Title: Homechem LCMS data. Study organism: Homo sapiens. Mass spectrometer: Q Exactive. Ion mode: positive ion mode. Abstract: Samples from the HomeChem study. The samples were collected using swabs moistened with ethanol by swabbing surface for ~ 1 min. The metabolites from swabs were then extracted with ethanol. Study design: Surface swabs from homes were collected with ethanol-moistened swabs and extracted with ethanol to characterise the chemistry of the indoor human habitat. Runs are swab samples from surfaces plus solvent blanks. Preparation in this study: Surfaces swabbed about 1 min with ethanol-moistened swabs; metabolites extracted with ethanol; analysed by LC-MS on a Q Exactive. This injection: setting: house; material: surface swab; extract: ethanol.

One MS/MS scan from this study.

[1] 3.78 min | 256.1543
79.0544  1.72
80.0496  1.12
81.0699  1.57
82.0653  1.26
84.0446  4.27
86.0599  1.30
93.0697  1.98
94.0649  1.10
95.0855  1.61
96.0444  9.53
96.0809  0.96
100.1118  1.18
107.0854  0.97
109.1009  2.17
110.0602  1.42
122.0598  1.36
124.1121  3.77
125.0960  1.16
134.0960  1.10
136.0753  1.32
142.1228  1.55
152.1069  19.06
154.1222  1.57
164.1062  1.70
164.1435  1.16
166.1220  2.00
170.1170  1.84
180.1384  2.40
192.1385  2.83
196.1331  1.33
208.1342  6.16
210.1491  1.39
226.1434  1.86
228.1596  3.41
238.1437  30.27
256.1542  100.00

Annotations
1 (256.1543): C13H22NO4+; most likely C13H21NO4 as [M+H]+. No structure assigned.
Assigned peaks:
  79.0544 = C6H7+
  81.0699 = C6H9+
  82.0653 = C5H8N+
  84.0446 = C4H6NO+
  86.0599 = C4H8NO+
  93.0697 = C7H9+
  95.0855 = C7H11+
  96.0444 = C5H6NO+
  109.1009 = C8H13+
  110.0602 = C6H8NO+
  122.0598 = C7H8NO+
  124.1121 = C8H14N+
  136.0753 = C8H10NO+
  142.1228 = C8H16NO+
  152.1069 = C9H14NO+
  154.1222 = C9H16NO+
  164.1062 = C10H14NO+
  166.1220 = C10H16NO+
  170.1170 = C9H16NO2+
  180.1384 = C11H18NO+
  192.1385 = C12H18NO+
  196.1331 = C11H18NO2+
  210.1491 = C12H20NO2+
  226.1434 = C12H20NO3+
  228.1596 = C12H22NO3+
  238.1437 = C13H20NO3+
  256.1542 = precursor
